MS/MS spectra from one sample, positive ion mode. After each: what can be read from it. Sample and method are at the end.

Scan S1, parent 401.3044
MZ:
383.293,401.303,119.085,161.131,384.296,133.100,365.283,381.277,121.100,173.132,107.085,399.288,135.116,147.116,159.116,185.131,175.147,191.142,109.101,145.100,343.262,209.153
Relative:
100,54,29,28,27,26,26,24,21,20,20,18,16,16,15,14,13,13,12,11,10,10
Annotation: Level 3: related to the [M+H]+ ion of 9-acetyl-17-hydroxy-10,14-dimethyl-20-oxahexacyclo[11.9.0.0<2,10>.0<4,9>.0<14, 19>.0<19,21>]docosane, CC(=O)C12CCCCC1CC1C3CC4OC45CC(O)CCC5(C)C3CCC12C, with +CH2 (+14.0157 Da). 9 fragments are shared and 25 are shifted. Likely C26H40O3, observed as [M+H]+. The formula is firmer than the structure. RT 11.2 min.
Peaks:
- m/z 401.303 C26H41O3+ precursor
- m/z 383.293 C26H39O2+ (loss of H2O)
- m/z 365.283 C26H37O+ (loss of 2 H2O)
- m/z 191.142 C13H19O+
- m/z 185.131 C14H17+
- m/z 175.147 C13H19+
- m/z 173.132 C13H17+
- m/z 161.131 C12H17+
- m/z 159.116 C12H15+
- m/z 147.116 C11H15+
- m/z 145.100 C11H13+
- m/z 135.116 C10H15+
- m/z 133.100 C10H13+
- m/z 121.100 C9H13+
- m/z 119.085 C9H11+
- m/z 109.101 C8H13+
- m/z 107.085 C8H11+

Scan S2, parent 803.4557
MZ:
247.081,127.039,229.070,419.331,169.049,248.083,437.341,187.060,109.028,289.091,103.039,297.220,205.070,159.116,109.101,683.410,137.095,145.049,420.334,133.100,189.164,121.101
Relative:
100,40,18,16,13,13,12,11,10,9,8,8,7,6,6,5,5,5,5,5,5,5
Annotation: The ion is C44H67O13+. Confidence 0.95. RT 11.3 min.
Peaks:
- m/z 683.410 C40H59O9+
- m/z 437.341 C30H45O2+
- m/z 419.331 C30H43O+
- m/z 297.220 C21H29O+
- m/z 289.091 C12H17O8+
- m/z 247.081 C10H15O7+
- m/z 229.070 C10H13O6+
- m/z 205.070 C8H13O6+
- m/z 189.164 C14H21+
- m/z 187.060 C8H11O5+
- m/z 169.049 C8H9O4+
- m/z 159.116 C12H15+
- m/z 145.049 C6H9O4+
- m/z 137.095 C9H13O+
- m/z 133.100 C10H13+
- m/z 127.039 C6H7O3+
- m/z 121.101 C9H13+
- m/z 109.101 C8H13+
- m/z 109.028 C6H5O2+
- m/z 103.039 C4H7O3+

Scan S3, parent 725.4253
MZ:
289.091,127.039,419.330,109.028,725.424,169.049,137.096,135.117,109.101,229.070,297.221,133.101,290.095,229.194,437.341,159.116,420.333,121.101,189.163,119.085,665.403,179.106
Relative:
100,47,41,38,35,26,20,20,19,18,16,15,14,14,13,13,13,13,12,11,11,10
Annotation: The ion is C42H61O10+. Confidence 0.94. RT 11.4 min.
Peaks:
- m/z 725.424 C42H61O10+ precursor
- m/z 665.403 C40H57O8+ (loss of C2H4O2)
- m/z 437.341 C30H45O2+
- m/z 419.330 C30H43O+
- m/z 297.221 C21H29O+
- m/z 289.091 C12H17O8+
- m/z 229.194 C17H25+
- m/z 229.070 C10H13O6+
- m/z 189.163 C14H21+
- m/z 179.106 C11H15O2+
- m/z 169.049 C8H9O4+
- m/z 159.116 C12H15+
- m/z 137.096 C9H13O+
- m/z 135.117 C10H15+
- m/z 133.101 C10H13+
- m/z 127.039 C6H7O3+
- m/z 121.101 C9H13+
- m/z 119.085 C9H11+
- m/z 109.101 C8H13+
- m/z 109.028 C6H5O2+

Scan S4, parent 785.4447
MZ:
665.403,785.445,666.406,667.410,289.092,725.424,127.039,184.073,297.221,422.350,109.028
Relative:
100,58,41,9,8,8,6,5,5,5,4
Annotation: Ion C42H66NaO12+, likely [M+Na]+ of C42H66O12; structure open. Confidence 0.99. RT 11.5 min.
Peaks:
- m/z 785.445 C42H66NaO12+ precursor
- m/z 297.221 C21H29O+
- m/z 127.039 C6H7O3+
- m/z 109.028 C6H5O2+

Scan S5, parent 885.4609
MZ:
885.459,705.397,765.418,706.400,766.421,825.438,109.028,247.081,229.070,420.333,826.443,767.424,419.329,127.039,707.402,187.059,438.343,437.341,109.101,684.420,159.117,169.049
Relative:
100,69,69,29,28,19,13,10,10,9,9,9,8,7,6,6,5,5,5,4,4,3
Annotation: Ion C46H70NaO15+, likely [M+Na]+ of C46H70O15; structure open. Confidence 0.97. RT 11.6 min.
Peaks:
- m/z 885.459 C46H70NaO15+ precursor
- m/z 825.438 C44H66NaO13+ (loss of C2H4O2)
- m/z 705.397 C40H58NaO9+
- m/z 247.081 C10H15O7+
- m/z 187.059 C8H11O5+
- m/z 169.049 C8H9O4+
- m/z 159.117 C12H15+
- m/z 127.039 C6H7O3+
- m/z 109.101 C8H13+
- m/z 109.028 C6H5O2+

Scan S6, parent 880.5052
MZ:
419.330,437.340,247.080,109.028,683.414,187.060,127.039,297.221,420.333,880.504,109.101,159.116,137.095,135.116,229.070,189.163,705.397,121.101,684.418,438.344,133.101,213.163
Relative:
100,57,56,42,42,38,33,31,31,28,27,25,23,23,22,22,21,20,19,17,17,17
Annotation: The ion is C46H74NO15+. Class: Prenol lipids. Confidence 0.99. RT 11.6 min.
Peaks:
- m/z 880.504 C46H74NO15+ precursor
- m/z 437.340 C30H45O2+
- m/z 419.330 C30H43O+
- m/z 297.221 C21H29O+
- m/z 247.080 C10H15O7+
- m/z 229.070 C10H13O6+
- m/z 213.163 C16H21+
- m/z 189.163 C14H21+
- m/z 187.060 C8H11O5+
- m/z 159.116 C12H15+
- m/z 137.095 C9H13O+
- m/z 135.116 C10H15+
- m/z 133.101 C10H13+
- m/z 127.039 C6H7O3+
- m/z 121.101 C9H13+
- m/z 109.101 C8H13+
- m/z 109.028 C6H5O2+

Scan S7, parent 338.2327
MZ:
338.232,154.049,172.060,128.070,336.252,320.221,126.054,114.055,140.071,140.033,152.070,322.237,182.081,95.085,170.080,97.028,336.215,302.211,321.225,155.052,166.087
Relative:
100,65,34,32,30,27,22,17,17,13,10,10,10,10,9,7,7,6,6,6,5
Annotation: Ion C19H32NO4+, likely [M+H]+ of C19H31NO4; structure open. Confidence 0.86. RT 11.9 min.
Peaks:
- m/z 338.232 C19H32NO4+ precursor
- m/z 320.221 C19H30NO3+ (loss of H2O)
- m/z 302.211 C19H28NO2+ (loss of 2 H2O)
- m/z 182.081 C9H12NO3+
- m/z 172.060 C7H10NO4+
- m/z 170.080 C8H12NO3+
- m/z 166.087 C9H12NO2+
- m/z 154.049 C7H8NO3+
- m/z 152.070 C8H10NO2+
- m/z 140.071 C7H10NO2+
- m/z 140.033 C6H6NO3+
- m/z 128.070 C6H10NO2+
- m/z 114.055 C5H8NO2+
- m/z 97.028 C5H5O2+
- m/z 95.085 C7H11+

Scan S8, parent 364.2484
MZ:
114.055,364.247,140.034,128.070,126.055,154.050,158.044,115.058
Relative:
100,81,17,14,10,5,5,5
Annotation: Ion C21H34NO4+, likely [M+H]+ of C21H33NO4; structure open. Confidence 0.87. RT 11.9 min.
Peaks:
- m/z 364.247 C21H34NO4+ precursor
- m/z 158.044 C6H8NO4+
- m/z 154.050 C7H8NO3+
- m/z 140.034 C6H6NO3+
- m/z 128.070 C6H10NO2+
- m/z 114.055 C5H8NO2+

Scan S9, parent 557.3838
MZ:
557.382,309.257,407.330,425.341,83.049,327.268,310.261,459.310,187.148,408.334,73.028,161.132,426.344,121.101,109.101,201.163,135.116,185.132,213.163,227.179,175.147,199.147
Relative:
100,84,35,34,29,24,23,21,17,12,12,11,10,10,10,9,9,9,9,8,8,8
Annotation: Ion C34H53O6+, likely [M+H]+ of C34H52O6; structure open. Confidence 0.94. RT 12.0 min.
Peaks:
- m/z 557.382 C34H53O6+ precursor
- m/z 459.310 C28H43O5+ (loss of C6H10O)
- m/z 425.341 C29H45O2+
- m/z 407.330 C29H43O+
- m/z 327.268 C23H35O+
- m/z 309.257 C23H33+
- m/z 227.179 C17H23+
- m/z 213.163 C16H21+
- m/z 201.163 C15H21+
- m/z 199.147 C15H19+
- m/z 187.148 C14H19+
- m/z 185.132 C14H17+
- m/z 175.147 C13H19+
- m/z 161.132 C12H17+
- m/z 135.116 C10H15+
- m/z 121.101 C9H13+
- m/z 109.101 C8H13+
- m/z 83.049 C5H7O+
- m/z 73.028 C3H5O2+

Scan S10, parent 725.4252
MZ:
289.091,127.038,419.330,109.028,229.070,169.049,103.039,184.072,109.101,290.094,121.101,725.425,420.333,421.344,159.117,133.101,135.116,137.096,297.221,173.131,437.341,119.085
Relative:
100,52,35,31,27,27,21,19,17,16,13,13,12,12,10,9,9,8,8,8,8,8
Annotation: The ion is C42H61O10+. Confidence 0.94. RT 12.0 min.
Peaks:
- m/z 725.425 C42H61O10+ precursor
- m/z 437.341 C30H45O2+
- m/z 421.344 C30H45O+
- m/z 419.330 C30H43O+
- m/z 297.221 C21H29O+
- m/z 289.091 C12H17O8+
- m/z 229.070 C10H13O6+
- m/z 173.131 C13H17+
- m/z 169.049 C8H9O4+
- m/z 159.117 C12H15+
- m/z 137.096 C9H13O+
- m/z 135.116 C10H15+
- m/z 133.101 C10H13+
- m/z 127.038 C6H7O3+
- m/z 121.101 C9H13+
- m/z 119.085 C9H11+
- m/z 109.101 C8H13+
- m/z 109.028 C6H5O2+
- m/z 103.039 C4H7O3+

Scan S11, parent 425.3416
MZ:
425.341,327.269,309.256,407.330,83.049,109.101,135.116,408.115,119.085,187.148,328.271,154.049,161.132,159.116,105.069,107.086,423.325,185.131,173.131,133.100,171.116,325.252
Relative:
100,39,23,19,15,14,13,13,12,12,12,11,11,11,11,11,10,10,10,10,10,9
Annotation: The ion is C29H45O2+. Confidence 1.00. RT 12.1 min.
Peaks:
- m/z 425.341 C29H45O2+ precursor
- m/z 407.330 C29H43O+ (loss of H2O)
- m/z 327.269 C23H35O+ (loss of C6H10O)
- m/z 325.252 C23H33O+
- m/z 309.256 C23H33+
- m/z 187.148 C14H19+
- m/z 185.131 C14H17+
- m/z 173.131 C13H17+
- m/z 171.116 C13H15+
- m/z 161.132 C12H17+
- m/z 159.116 C12H15+
- m/z 135.116 C10H15+
- m/z 133.100 C10H13+
- m/z 119.085 C9H11+
- m/z 109.101 C8H13+
- m/z 107.086 C8H11+
- m/z 105.069 C8H9+
- m/z 83.049 C5H7O+

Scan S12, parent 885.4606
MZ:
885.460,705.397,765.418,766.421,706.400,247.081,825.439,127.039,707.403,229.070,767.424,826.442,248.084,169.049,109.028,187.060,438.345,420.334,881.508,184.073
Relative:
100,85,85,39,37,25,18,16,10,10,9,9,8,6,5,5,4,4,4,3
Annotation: Ion C46H70NaO15+, likely [M+Na]+ of C46H70O15; structure open. Confidence 0.97. RT 12.1 min.
Peaks:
- m/z 885.460 C46H70NaO15+ precursor
- m/z 705.397 C40H58NaO9+
- m/z 187.060 C8H11O5+
- m/z 169.049 C8H9O4+
- m/z 127.039 C6H7O3+
- m/z 109.028 C6H5O2+

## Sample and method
Organism or sample type: Melophlus (sponge)
Preparation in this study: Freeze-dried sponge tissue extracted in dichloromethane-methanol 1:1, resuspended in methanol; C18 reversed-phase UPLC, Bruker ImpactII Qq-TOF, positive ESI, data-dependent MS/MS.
Sample metadata: method: C18 reversed phase, positive ESI, Bruker ImpactII Qq-TOF; extract: dichloromethane-methanol (1:1); setting: Guam; material: frozen sponge tissue
Title: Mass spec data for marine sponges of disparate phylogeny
